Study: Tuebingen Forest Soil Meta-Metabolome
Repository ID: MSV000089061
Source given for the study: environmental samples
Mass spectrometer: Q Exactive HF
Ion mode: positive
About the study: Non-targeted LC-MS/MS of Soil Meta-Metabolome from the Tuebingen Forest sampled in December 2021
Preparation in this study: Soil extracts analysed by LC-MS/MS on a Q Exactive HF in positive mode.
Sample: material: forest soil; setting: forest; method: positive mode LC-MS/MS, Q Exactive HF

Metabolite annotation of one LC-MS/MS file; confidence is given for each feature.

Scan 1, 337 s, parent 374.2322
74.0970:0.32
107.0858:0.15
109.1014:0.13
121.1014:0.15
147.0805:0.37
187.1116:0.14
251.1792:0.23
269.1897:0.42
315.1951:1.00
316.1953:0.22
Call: Composition C22H32NO4+; not identified further.
Annotated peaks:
74.0970 = C4H12N+
107.0858 = C8H11+
109.1014 = C8H13+
147.0805 = C10H11O+
187.1116 = C13H15O+ (C9H17NO3 lost)
251.1792 = C19H23+ (C3H9NO4 lost)
269.1897 = C19H25O+ (C3H7NO3 lost)
315.1951 = C20H27O3+ (C2H5NO lost)

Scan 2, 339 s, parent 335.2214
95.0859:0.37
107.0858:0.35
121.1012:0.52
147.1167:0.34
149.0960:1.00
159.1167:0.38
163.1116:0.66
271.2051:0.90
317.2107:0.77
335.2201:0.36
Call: Ion C20H31O4+, likely [M+H]+ of C20H30O4; structure open.
Annotated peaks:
95.0859 = C7H11+
107.0858 = C8H11+
149.0960 = C10H13O+ (C10H18O3 lost)
163.1116 = C11H15O+ (C9H16O3 lost)
271.2051 = C19H27O+ (CH2O2 + H2O lost)
317.2107 = C20H29O3+ (H2O lost)
335.2201 = precursor
Possible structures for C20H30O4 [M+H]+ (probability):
CC1(C(=O)O)CCCC2(C)C3CCC4CC3(CCC12)CC4C(=O)O 0.07
C=CC1(C)CC(O)C2(CCC3C(C)(C(=O)O)CCCC3(C)C2=O)C1 0.07
something else 0.86

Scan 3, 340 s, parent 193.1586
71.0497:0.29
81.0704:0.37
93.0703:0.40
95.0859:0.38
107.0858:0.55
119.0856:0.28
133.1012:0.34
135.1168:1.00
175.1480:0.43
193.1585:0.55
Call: Ion C13H21O+, likely [M+H]+ of C13H20O; structure open.
Annotated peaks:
71.0497 = C4H7O+ (C9H14 lost)
81.0704 = C6H9+ (C7H12O lost)
93.0703 = C7H9+ (C6H12O lost)
95.0859 = C7H11+ (C6H10O lost)
107.0858 = C8H11+ (C5H10O lost)
119.0856 = C9H11+ (C4H10O lost)
135.1168 = C10H15+ (C3H6O lost)
175.1480 = C13H19+ (H2O lost)
193.1585 = precursor
Possible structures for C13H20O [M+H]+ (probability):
Ionone, CC(=O)C=CC1C(C)=CCCC1(C)C 0.05
1-(3-methyl-6-prop-1-en-2-ylcyclohex-2-en-1-yl)propan-2-one, C=C(C)C1CCC(C)=CC1CC(C)=O 0.05
pseudoionone, CC(=O)C=CC=C(C)CCC=C(C)C 0.04
something else 0.86

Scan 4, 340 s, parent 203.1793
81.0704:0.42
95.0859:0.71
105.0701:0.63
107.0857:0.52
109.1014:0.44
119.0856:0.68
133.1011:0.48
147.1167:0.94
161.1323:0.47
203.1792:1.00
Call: Composition C15H23+; not identified further.
Annotated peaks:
81.0704 = C6H9+ (C9H14 lost)
95.0859 = C7H11+ (C8H12 lost)
105.0701 = C8H9+ (C7H14 lost)
107.0857 = C8H11+ (C7H12 lost)
109.1014 = C8H13+ (C7H10 lost)
119.0856 = C9H11+ (C6H12 lost)
161.1323 = C12H17+ (C3H6 lost)
203.1792 = precursor

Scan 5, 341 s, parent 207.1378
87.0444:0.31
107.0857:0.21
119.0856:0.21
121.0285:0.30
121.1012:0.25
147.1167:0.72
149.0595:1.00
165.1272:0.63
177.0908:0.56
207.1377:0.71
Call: Composition C13H19O2+; not identified further.
Annotated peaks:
87.0444 = C4H7O2+ (C9H12 lost)
107.0857 = C8H11+ (C5H8O2 lost)
119.0856 = C9H11+ (C4H8O2 lost)
121.0285 = C7H5O2+ (C6H14 lost)
149.0595 = C9H9O2+ (C4H10 lost)
165.1272 = C11H17O+ (C2H2O lost)
177.0908 = C11H13O2+ (C2H6 lost)
207.1377 = precursor

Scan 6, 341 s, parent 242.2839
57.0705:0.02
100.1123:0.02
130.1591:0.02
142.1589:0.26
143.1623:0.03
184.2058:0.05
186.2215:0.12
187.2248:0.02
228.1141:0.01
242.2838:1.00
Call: C16H36N, seen as [M]+; assigned to Tetrabutylammonium, CCCC[N+](CCCC)(CCCC)CCCC. Class: Organonitrogen compounds.
Annotated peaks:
57.0705 = C4H9+ (piece *CCCC)
100.1123 = C6H14N+ (C10H22 lost)
130.1591 = C8H20N+ (C8H16 lost)
142.1589 = C9H20N+ (C7H16 lost)
184.2058 = C12H26N+ (C4H10 lost)
186.2215 = C12H28N+ (C4H8 lost)
242.2838 = precursor
Possible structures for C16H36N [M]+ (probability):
Tetrabutylammonium, CCCC[N+](CCCC)(CCCC)CCCC 0.96
something else 0.04

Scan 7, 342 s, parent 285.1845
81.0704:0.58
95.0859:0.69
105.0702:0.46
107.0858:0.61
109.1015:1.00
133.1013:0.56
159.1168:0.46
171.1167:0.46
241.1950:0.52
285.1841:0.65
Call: Composition C19H25O2+; not identified further.
Annotated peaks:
81.0704 = C6H9+
95.0859 = C7H11+ (C12H14O2 lost)
105.0702 = C8H9+ (C11H16O2 lost)
107.0858 = C8H11+ (C11H14O2 lost)
109.1015 = C8H13+ (C11H12O2 lost)
171.1167 = C13H15+ (C6H10O2 lost)
241.1950 = C18H25+ (CO2 lost)
285.1841 = precursor

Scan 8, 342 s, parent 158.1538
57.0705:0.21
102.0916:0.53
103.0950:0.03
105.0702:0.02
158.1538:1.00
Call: Ion C9H20NO+, likely [M+H]+ of C9H19NO; structure open.
Annotated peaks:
57.0705 = C4H9+ (C5H11NO lost)
102.0916 = C5H12NO+ (C4H8 lost)
158.1538 = precursor

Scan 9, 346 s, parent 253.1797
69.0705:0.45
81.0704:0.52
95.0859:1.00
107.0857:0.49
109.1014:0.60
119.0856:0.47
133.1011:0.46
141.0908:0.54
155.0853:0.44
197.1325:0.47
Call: Ion C15H25O3+, likely [M+H]+ of C15H24O3; structure open.
Annotated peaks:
69.0705 = C5H9+ (C10H16O3 lost)
81.0704 = C6H9+ (C9H16O3 lost)
95.0859 = C7H11+ (C8H14O3 lost)
107.0857 = C8H11+ (C7H14O3 lost)
109.1014 = C8H13+ (C7H12O3 lost)
119.0856 = C9H11+ (C6H14O3 lost)
141.0908 = C8H13O2+ (C7H12O lost)
155.0853 = C12H11+ (C3H14O3 lost)

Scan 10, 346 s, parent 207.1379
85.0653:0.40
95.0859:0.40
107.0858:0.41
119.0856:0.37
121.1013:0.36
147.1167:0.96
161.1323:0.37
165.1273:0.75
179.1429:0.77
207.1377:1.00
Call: Composition C13H19O2+; not identified further.
Annotated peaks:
85.0653 = C5H9O+ (C8H10O lost)
95.0859 = C7H11+ (C6H8O2 lost)
107.0858 = C8H11+ (C5H8O2 lost)
119.0856 = C9H11+ (C4H8O2 lost)
161.1323 = C12H17+ (CH2O2 lost)
165.1273 = C11H17O+ (C2H2O lost)
179.1429 = C12H19O+ (CO lost)
207.1377 = precursor

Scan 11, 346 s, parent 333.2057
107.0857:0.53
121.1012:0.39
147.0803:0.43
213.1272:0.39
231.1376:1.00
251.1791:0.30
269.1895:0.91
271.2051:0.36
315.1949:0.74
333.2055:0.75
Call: Ion C20H29O4+, likely [M+H]+ of C20H28O4; structure open.
Annotated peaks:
107.0857 = C8H11+
147.0803 = C10H11O+ (C10H18O3 lost)
213.1272 = C15H17O+ (C5H12O3 lost)
231.1376 = C15H19O2+ (C5H10O2 lost)
251.1791 = C19H23+ (CH6O4 lost)
269.1895 = C19H25O+ (CH2O2 + H2O lost)
271.2051 = C19H27O+ (CH2O3 lost)
333.2055 = precursor
Possible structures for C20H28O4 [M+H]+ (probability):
CC(C)(O)c1ccc2c(c1)C(O)CC1C(C)(C(=O)O)CCCC21C 0.31
C=CC1(C)CCC2=C(C(=O)CC3C(C)(C(=O)O)CCCC23C)C1O 0.16
something else 0.53

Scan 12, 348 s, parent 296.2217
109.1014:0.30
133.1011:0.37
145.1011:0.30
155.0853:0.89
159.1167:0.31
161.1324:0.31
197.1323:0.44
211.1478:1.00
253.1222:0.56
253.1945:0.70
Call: Composition C17H30NO3+; not identified further.
Annotated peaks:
109.1014 = C8H13+ (C9H17NO3 lost)
155.0853 = C12H11+ (C5H19NO3 lost)
161.1324 = C12H17+ (C5H13NO3 lost)
197.1323 = C15H17+ (C2H13NO3 lost)
211.1478 = C16H19+ (CH11NO3 lost)

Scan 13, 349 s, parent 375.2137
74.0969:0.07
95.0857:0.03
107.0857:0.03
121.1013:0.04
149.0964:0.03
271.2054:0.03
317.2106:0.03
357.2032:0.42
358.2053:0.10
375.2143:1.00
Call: Ion C20H32NaO5+, likely [M+Na]+ of C20H32O5; structure open.
Annotated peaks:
95.0857 = C7H11+
107.0857 = C8H11+
149.0964 = C10H13O+
271.2054 = C19H27O+ (CH5NaO4 lost)
317.2106 = C20H29O3+ (H3NaO2 lost)
357.2032 = C20H30NaO4+ (H2O lost)
375.2143 = precursor

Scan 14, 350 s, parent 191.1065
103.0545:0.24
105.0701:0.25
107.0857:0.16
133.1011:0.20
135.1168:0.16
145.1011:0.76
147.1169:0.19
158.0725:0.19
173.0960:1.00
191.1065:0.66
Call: Composition C12H15O2+; not identified further.
Annotated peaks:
103.0545 = C8H7+ (C4H8O2 lost)
105.0701 = C8H9+ (C4H6O2 lost)
107.0857 = C8H11+ (C4H4O2 lost)
135.1168 = C10H15+ (C2O2 lost)
158.0725 = C11H10O+•
173.0960 = C12H13O+ (H2O lost)
191.1065 = precursor

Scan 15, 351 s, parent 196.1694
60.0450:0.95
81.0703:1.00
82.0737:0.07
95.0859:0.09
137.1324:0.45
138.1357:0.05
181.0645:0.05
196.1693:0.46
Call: Ion C12H22NO+, likely [M+H]+ of C12H21NO; structure open.
Annotated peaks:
60.0450 = C2H6NO+ (C10H16 lost)
81.0703 = C6H9+ (C6H13NO lost)
95.0859 = C7H11+ (C5H11NO lost)
137.1324 = C10H17+ (C2H5NO lost)
196.1693 = precursor
Possible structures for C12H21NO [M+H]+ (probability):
N-(2,3,3-trimethyl-2-bicyclo[2.2.1]heptanyl)acetamide, CC(=O)NC1(C)C2CCC(C2)C1(C)C 0.33
N-[2-(4-methylcyclohex-3-en-1-yl)propan-2-yl]acetamide, CC(=O)NC(C)(C)C1CC=C(C)CC1 0.07
N-(1,3,3-trimethyl-2-bicyclo[2.2.1]heptanyl)acetamide, CC(=O)NC1C2(C)CCC(C2)C1(C)C 0.05
N-(1,7,7-trimethyl-2-bicyclo[2.2.1]heptanyl)acetamide, CC(=O)NC1CC2CCC1(C)C2(C)C 0.05
CC(=O)NC12CCC(C1)C(C)(C)C2C 0.04
something else 0.46

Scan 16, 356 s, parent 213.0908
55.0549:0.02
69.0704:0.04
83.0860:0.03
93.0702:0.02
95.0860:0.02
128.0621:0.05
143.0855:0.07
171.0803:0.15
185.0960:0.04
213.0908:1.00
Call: Composition C14H13O2+; not identified further.
Annotated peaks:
55.0549 = C4H7+ (C10H6O2 lost)
93.0702 = C7H9+ (C7H4O2 lost)
128.0621 = C10H8+•
143.0855 = C11H11+ (C3H2O2 lost)
171.0803 = C12H11O+ (C2H2O lost)
185.0960 = C13H13O+ (CO lost)
213.0908 = precursor

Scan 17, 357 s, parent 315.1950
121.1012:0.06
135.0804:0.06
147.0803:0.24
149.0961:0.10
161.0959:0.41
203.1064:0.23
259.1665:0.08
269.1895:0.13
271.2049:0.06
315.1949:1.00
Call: Composition C20H27O3+; not identified further.
Annotated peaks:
135.0804 = C9H11O+ (C11H16O2 lost)
147.0803 = C10H11O+ (C10H16O2 lost)
149.0961 = C10H13O+ (C10H14O2 lost)
161.0959 = C11H13O+ (C9H14O2 lost)
203.1064 = C13H15O2+ (C7H12O lost)
269.1895 = C19H25O+ (CH2O2 lost)
315.1949 = precursor

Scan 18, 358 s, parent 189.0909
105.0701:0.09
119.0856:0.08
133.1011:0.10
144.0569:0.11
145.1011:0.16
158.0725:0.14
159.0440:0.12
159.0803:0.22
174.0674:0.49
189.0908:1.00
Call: Composition C12H13O2+; not identified further.
Annotated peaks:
105.0701 = C8H9+ (C4H4O2 lost)
119.0856 = C9H11+ (C3H2O2 lost)
144.0569 = C10H8O+•
158.0725 = C11H10O+•
159.0440 = C10H7O2+ (C2H6 lost)
159.0803 = C11H11O+ (CH2O lost)
174.0674 = C11H10O2+•
189.0908 = precursor

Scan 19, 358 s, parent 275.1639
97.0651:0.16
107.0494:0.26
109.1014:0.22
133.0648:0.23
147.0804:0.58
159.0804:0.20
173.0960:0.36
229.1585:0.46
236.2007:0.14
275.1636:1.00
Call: Ion C17H23O3+, likely [M+H]+ of C17H22O3; structure open. Class: Prenol lipids.
Annotated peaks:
97.0651 = C6H9O+ (C11H14O2 lost)
107.0494 = C7H7O+ (C10H16O2 lost)
109.1014 = C8H13+ (C9H10O3 lost)
133.0648 = C9H9O+ (C8H14O2 lost)
147.0804 = C10H11O+ (C7H12O2 lost)
159.0804 = C11H11O+ (C6H12O2 lost)
173.0960 = C12H13O+ (C5H10O2 lost)
229.1585 = C16H21O+ (CH2O2 lost)
275.1636 = precursor
Possible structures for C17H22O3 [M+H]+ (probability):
Podocarpic acid, CC1(C(=O)O)CCCC2(C)c3cc(O)ccc3CCC12 0.30
CC1(C(=O)O)CCCC2(C)C3C=CC(=O)C=C3CCC12 (in silico) 0.03
something else 0.67

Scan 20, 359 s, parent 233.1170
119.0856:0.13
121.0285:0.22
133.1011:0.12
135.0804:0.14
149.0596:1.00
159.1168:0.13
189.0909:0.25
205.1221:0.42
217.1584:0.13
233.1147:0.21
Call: Composition C14H17O3+; not identified further.
Annotated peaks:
119.0856 = C9H11+ (C5H6O3 lost)
121.0285 = C7H5O2+ (C7H12O lost)
135.0804 = C9H11O+ (C5H6O2 lost)
149.0596 = C9H9O2+ (C5H8O lost)
189.0909 = C12H13O2+ (C2H4O lost)
205.1221 = C13H17O2+ (CO lost)
Possible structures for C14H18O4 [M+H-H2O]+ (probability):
5-(4-ethoxyphenyl)-3-methyl-5-oxopentanoic acid, CCOc1ccc(C(=O)CC(C)CC(=O)O)cc1 0.19
6-(4-ethoxyphenyl)-6-oxohexanoic acid, CCOc1ccc(C(=O)CCCCC(=O)O)cc1 0.05
something else 0.76

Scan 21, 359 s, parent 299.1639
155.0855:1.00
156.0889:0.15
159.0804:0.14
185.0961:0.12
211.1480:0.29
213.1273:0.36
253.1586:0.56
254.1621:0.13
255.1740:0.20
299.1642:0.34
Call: Composition C19H23O3+; not identified further.
Annotated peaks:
155.0855 = C12H11+ (C7H12O3 lost)
159.0804 = C11H11O+ (C8H12O2 lost)
185.0961 = C13H13O+ (C6H10O2 lost)
211.1480 = C16H19+ (C3H4O3 lost)
213.1273 = C15H17O+ (C4H6O2 lost)
253.1586 = C18H21O+ (CH2O2 lost)
255.1740 = C18H23O+ (CO2 lost)
299.1642 = precursor

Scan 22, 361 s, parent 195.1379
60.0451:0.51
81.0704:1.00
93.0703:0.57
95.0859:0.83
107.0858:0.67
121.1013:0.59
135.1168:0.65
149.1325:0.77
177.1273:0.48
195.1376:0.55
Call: Ion C12H19O2+, likely [M+H]+ of C12H18O2; structure open.
Annotated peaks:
81.0704 = C6H9+ (C6H10O2 lost)
93.0703 = C7H9+ (C5H10O2 lost)
95.0859 = C7H11+ (C5H8O2 lost)
107.0858 = C8H11+ (C4H8O2 lost)
135.1168 = C10H15+ (C2H4O2 lost)
149.1325 = C11H17+ (CH2O2 lost)
177.1273 = C12H17O+ (H2O lost)
195.1376 = precursor
Possible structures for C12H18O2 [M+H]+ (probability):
C=C(C)C1CC=C(C)C(OC(C)=O)C1 0.16
Cnidilide, CCCCC1OC(=O)C2C=CCCC12 0.04
epianastrephin, C=CC1(C)CCCC2(C)OC(=O)CC12 0.03
suspensolide, CC1=CCOC(=O)CC=C(C)CCC1 0.03
8-Ocimenyl acetate, C=CC(C)=CCC=C(C)COC(C)=O 0.03
something else 0.71

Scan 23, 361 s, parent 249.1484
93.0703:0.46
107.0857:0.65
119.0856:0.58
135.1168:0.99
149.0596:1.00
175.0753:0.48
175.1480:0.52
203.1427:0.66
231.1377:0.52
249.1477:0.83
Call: Composition C15H21O3+; not identified further.
Annotated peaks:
93.0703 = C7H9+ (C8H12O3 lost)
107.0857 = C8H11+ (C7H10O3 lost)
119.0856 = C9H11+ (C6H10O3 lost)
135.1168 = C10H15+ (C5H6O3 lost)
149.0596 = C9H9O2+ (C6H12O lost)
175.0753 = C11H11O2+ (C4H10O lost)
175.1480 = C13H19+ (C2H2O3 lost)
203.1427 = C14H19O+ (CH2O2 lost)
231.1377 = C15H19O2+ (H2O lost)
249.1477 = precursor

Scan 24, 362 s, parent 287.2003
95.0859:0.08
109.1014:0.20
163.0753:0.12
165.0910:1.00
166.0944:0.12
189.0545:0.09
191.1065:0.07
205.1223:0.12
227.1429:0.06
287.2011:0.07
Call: Composition C19H27O2+; not identified further.
Annotated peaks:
95.0859 = C7H11+ (C12H16O2 lost)
109.1014 = C8H13+ (C11H14O2 lost)
163.0753 = C10H11O2+ (C9H16 lost)
165.0910 = C10H13O2+ (C9H14 lost)
191.1065 = C12H15O2+ (C7H12 lost)
205.1223 = C13H17O2+ (C6H10 lost)
227.1429 = C16H19O+ (C3H8O lost)
287.2011 = precursor

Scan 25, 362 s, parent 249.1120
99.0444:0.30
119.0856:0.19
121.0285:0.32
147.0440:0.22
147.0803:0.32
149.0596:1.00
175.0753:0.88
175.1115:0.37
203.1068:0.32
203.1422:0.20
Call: Composition C14H17O4+; not identified further.
Annotated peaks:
99.0444 = C5H7O2+ (C9H10O2 lost)
119.0856 = C9H11+ (C5H6O4 lost)
121.0285 = C7H5O2+ (C7H12O2 lost)
147.0440 = C9H7O2+ (C5H10O2 lost)
147.0803 = C10H11O+ (C4H6O3 lost)
149.0596 = C9H9O2+ (C5H8O2 lost)
175.0753 = C11H11O2+ (C3H6O2 lost)
175.1115 = C12H15O+ (C2H2O3 lost)
203.1068 = C13H15O2+ (CH2O2 lost)

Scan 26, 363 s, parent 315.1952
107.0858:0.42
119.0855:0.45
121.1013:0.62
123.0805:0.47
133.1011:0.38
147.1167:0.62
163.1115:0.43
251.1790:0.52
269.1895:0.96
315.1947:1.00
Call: Composition C20H27O3+; not identified further.
Annotated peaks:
107.0858 = C8H11+
119.0855 = C9H11+ (C11H16O3 lost)
123.0805 = C8H11O+ (C12H16O2 lost)
163.1115 = C11H15O+ (C9H12O2 lost)
251.1790 = C19H23+ (CH2O2 + H2O lost)
269.1895 = C19H25O+ (CH2O2 lost)
315.1947 = precursor
Possible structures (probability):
CC(C)c1ccc2c(c1)C(=O)CC1C(C)(C(=O)O)CCCC21C as [M+H]+ 0.14
CC(C)(O)c1ccc2c(c1)C(O)CC1C(C)(C(=O)O)CCCC21C as [M+H-H2O]+ 0.06
something else 0.80

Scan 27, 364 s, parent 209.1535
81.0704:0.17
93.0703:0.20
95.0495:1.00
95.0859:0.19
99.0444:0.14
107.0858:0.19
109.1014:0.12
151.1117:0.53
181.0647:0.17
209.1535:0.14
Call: Ion C13H21O2+, likely [M+H]+ of C13H20O2; structure open.
Annotated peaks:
81.0704 = C6H9+ (C7H12O2 lost)
93.0703 = C7H9+ (C6H12O2 lost)
95.0495 = C6H7O+ (C7H14O lost)
95.0859 = C7H11+ (C6H10O2 lost)
99.0444 = C5H7O2+ (C8H14 lost)
107.0858 = C8H11+ (C5H10O2 lost)
109.1014 = C8H13+ (C5H8O2 lost)
151.1117 = C10H15O+ (C3H6O lost)
209.1535 = precursor

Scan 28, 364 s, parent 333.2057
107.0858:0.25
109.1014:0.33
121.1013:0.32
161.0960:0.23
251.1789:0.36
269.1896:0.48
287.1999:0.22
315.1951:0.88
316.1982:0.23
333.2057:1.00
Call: Ion C20H29O4+, likely [M+H]+ of C20H28O4; structure open.
Annotated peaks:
107.0858 = C8H11+
109.1014 = C8H13+
161.0960 = C11H13O+ (C9H16O3 lost)
251.1789 = C19H23+ (CH6O4 lost)
269.1896 = C19H25O+ (CH2O2 + H2O lost)
315.1951 = C20H27O3+ (H2O lost)
333.2057 = precursor

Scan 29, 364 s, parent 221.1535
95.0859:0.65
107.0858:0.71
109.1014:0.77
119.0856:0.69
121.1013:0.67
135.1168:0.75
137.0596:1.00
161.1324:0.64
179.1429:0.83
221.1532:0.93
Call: Composition C14H21O2+; not identified further.
Annotated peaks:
95.0859 = C7H11+ (C7H10O2 lost)
107.0858 = C8H11+ (C6H10O2 lost)
109.1014 = C8H13+ (C6H8O2 lost)
119.0856 = C9H11+ (C5H10O2 lost)
135.1168 = C10H15+ (C4H6O2 lost)
137.0596 = C8H9O2+ (C6H12 lost)
161.1324 = C12H17+ (C2H4O2 lost)
179.1429 = C12H19O+ (C2H2O lost)
221.1532 = precursor

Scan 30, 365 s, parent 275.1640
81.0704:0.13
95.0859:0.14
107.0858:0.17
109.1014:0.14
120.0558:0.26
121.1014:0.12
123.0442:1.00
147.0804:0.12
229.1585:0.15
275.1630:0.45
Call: Composition C17H23O3+; not identified further.
Annotated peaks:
81.0704 = C6H9+ (C11H14O3 lost)
95.0859 = C7H11+ (C10H12O3 lost)
107.0858 = C8H11+ (C9H12O3 lost)
109.1014 = C8H13+ (C9H10O3 lost)
123.0442 = C7H7O2+ (C10H16O lost)
147.0804 = C10H11O+ (C7H12O2 lost)
229.1585 = C16H21O+ (CH2O2 lost)
275.1630 = precursor
